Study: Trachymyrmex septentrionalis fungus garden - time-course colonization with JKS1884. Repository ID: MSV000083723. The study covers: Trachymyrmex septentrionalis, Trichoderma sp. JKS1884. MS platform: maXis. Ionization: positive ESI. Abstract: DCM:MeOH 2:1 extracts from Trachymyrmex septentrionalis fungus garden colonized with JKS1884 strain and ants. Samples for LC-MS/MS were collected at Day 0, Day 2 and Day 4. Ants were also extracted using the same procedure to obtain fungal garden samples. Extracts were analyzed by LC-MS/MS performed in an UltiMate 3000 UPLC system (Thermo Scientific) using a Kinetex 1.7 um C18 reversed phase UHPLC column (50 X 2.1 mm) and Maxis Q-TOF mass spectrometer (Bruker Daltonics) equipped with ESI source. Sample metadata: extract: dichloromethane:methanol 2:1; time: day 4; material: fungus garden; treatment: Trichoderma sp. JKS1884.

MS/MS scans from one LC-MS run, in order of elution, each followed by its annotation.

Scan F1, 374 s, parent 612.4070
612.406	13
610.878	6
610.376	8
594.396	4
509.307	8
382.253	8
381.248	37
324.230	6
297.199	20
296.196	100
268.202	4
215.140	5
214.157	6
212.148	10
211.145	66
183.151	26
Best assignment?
Ion formula C29H54N7O7+; adduct and structure open. Confidence 0.90.
Assigned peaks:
  183.151 C10H19N2O+
  211.145 C11H19N2O2+
  214.157 C10H20N3O2+
  215.140 C10H19N2O3+
  324.230 C17H30N3O3+
  381.248 C14H33N6O6+
  509.307 C24H41N6O6+
  612.406 precursor

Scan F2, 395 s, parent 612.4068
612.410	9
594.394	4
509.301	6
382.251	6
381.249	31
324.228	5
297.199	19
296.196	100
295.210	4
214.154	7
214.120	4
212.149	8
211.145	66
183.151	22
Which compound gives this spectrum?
Ion formula C29H54N7O7+; adduct and structure open. Confidence 0.90.
Assigned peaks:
  183.151 C10H19N2O+
  211.145 C11H19N2O2+
  214.120 C9H16N3O3+
  295.210 C10H27N6O4+
  381.249 C14H33N6O6+
  509.301 C25H41N4O7+
  612.410 precursor

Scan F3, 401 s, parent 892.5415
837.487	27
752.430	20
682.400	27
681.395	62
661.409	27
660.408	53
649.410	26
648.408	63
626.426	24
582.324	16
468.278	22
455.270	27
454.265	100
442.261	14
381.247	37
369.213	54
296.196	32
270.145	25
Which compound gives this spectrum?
Not annotated.

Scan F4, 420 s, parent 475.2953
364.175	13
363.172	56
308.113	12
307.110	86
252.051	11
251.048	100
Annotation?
C28H44O4P+; most likely C28H43O4P as [M+H]+. No structure assigned. Class: Organic phosphoric acids and derivatives. Confidence 0.90.
Possible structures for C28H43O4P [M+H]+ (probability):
  bis(2,4-ditert-butylphenyl) hydrogen phosphate, CC(C)(C)c1ccc(OP(=O)(O)Oc2ccc(C(C)(C)C)cc2C(C)(C)C)c(C(C)(C)C)c1 (30%)
  bis(2,6-ditert-butylphenyl) hydrogen phosphate, CC(C)(C)c1cccc(C(C)(C)C)c1OP(=O)(O)Oc1c(C(C)(C)C)cccc1C(C)(C)C (7%)
  CC(C)(C)CC(C)(C)c1ccc(OP(=O)(O)Oc2ccc(C(C)(C)CC(C)(C)C)cc2)cc1 (4%)
  bis(3,5-ditert-butylphenyl) hydrogen phosphate, CC(C)(C)c1cc(OP(=O)(O)Oc2cc(C(C)(C)C)cc(C(C)(C)C)c2)cc(C(C)(C)C)c1 (3%)
  not listed (56%)
Assigned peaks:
  251.048 C12H12O4P+
  307.110 C16H20O4P+
  363.172 C20H28O4P+

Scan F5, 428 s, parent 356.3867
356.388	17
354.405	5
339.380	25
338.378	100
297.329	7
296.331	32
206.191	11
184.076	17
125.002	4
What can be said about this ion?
C23H50NO+; most likely C23H49NO as [M+H]+. No structure assigned. Confidence 0.92.
Assigned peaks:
  296.331 C20H42N+ loss of C3H8O
  338.378 C23H48N+ loss of H2O
  356.388 precursor

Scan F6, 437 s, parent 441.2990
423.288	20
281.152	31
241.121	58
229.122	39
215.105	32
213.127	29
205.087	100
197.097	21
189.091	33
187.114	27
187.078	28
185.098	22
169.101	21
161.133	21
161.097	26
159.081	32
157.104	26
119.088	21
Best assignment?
Ion formula C28H41O4+; adduct and structure open. Confidence 0.96.
Assigned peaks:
  159.081 C11H11O+
  161.097 C11H13O+
  161.133 C12H17+
  169.101 C13H13+
  185.098 C13H13O+
  187.078 C12H11O2+
  187.114 C13H15O+
  189.091 C12H13O2+
  197.097 C14H13O+
  205.087 C12H13O3+
  213.127 C15H17O+
  229.122 C15H17O2+

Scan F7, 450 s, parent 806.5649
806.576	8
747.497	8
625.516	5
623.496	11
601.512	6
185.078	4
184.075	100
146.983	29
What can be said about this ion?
C46H81NO8P+; most likely C46H80NO8P as [M+H]+. No structure assigned. Class: Glycerophospholipids. Confidence 0.91.
Assigned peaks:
  184.075 C5H15NO4P+
  747.497 C43H72O8P+ loss of C3H9N
  806.576 precursor

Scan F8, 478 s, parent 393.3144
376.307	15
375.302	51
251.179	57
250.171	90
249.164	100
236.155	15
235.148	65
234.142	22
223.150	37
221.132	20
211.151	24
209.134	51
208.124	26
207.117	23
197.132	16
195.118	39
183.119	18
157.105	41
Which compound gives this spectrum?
Ion formula probably C28H41O+. Confidence 0.86.
Assigned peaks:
  183.119 C14H15+
  195.118 C15H15+
  207.117 C16H15+
  209.134 C16H17+
  223.150 C17H19+
  234.142 C18H18+•
  235.148 C18H19+
  249.164 C19H21+
  250.171 C19H22+•
  251.179 C19H23+

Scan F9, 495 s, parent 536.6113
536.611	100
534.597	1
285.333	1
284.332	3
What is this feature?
Ion formula C37H78N+; adduct and structure open. Class: Organonitrogen compounds. Confidence 0.99.
Possible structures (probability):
  N-methyl-N-octadecyloctadecan-1-amine, CCCCCCCCCCCCCCCCCCN(C)CCCCCCCCCCCCCCCCCC as [M+H]+ (34%)
  heptadecyl-dimethyl-octadecylazanium, CCCCCCCCCCCCCCCCCC[N+](C)(C)CCCCCCCCCCCCCCCCC as [M]+ (19%)
  not listed (47%)
Assigned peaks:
  284.332 C19H42N+
  536.611 precursor

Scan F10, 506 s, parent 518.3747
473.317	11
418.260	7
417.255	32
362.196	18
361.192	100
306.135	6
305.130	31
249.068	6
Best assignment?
No annotation.

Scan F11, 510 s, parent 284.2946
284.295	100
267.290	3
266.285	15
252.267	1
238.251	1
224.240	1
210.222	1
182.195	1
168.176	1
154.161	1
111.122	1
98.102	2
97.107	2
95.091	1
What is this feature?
C18H38NO+; most likely C18H37NO as [M+H]+. No structure assigned. Confidence 0.96.
Possible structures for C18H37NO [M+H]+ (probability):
  N-octadecylidenehydroxylamine, CCCCCCCCCCCCCCCCCC=NO (17%)
  N-octadecan-2-ylidenehydroxylamine, CCCCCCCCCCCCCCCCC(C)=NO (13%)
  not listed (70%)
Assigned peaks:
  154.161 C10H20N+
  168.176 C11H22N+
  210.222 C14H28N+ loss of C4H10O
  266.285 C18H36N+ loss of H2O
  284.295 precursor

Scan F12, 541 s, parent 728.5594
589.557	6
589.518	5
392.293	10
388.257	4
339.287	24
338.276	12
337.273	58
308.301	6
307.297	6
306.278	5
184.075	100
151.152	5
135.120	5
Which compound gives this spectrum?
Ion formula C41H79NO7P+; adduct and structure open. Class: Glycerophospholipids. Confidence 1.00.
Assigned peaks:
  392.293 C20H43NO4P+
  589.518 C38H69O4+
  589.557 C39H73O3+

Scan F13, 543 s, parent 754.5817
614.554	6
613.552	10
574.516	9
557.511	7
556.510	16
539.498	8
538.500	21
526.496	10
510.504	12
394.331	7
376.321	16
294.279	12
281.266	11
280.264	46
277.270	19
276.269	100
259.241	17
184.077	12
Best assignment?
C43H80NO9+; most likely C43H79NO9 as [M+H]+. No structure assigned. Confidence 0.97.
Assigned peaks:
  184.077 C12H10NO+
  276.269 C19H34N+
  280.264 C18H34NO+
  510.504 C36H64N+
  556.510 C37H66NO2+
  614.554 C40H72NO3+

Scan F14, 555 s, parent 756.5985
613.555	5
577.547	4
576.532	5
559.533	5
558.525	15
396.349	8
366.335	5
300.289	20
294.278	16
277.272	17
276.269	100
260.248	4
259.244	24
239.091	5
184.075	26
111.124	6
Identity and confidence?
C43H82NO9+; most likely C43H81NO9 as [M+H]+. No structure assigned. Class: Sphingolipids. Confidence 0.96.
Assigned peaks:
  259.244 C19H31+
  276.269 C19H34N+
  396.349 C24H46NO3+
  558.525 C37H68NO2+
  559.533 C34H71O5+
  613.555 C41H73O3+

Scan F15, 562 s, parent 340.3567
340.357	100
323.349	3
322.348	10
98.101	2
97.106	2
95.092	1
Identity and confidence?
C22H46NO+; most likely C22H45NO as [M+H]+. No structure assigned. Confidence 0.92.
Possible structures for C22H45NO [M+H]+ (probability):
  2-[[(Z)-icos-11-enyl]amino]ethanol, CCCCCCCCC=CCCCCCCCCCCNCCO (28%)
  3-(nonadec-1-enylamino)propan-1-ol, CCCCCCCCCCCCCCCCCC=CNCCCO (6%)
  CCCCCCCCCCCCCCCCC1CCC(O)C(C)N1 (in silico) (3%)
  not listed (63%)
Assigned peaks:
  322.348 C22H44N+ loss of H2O
  340.357 precursor
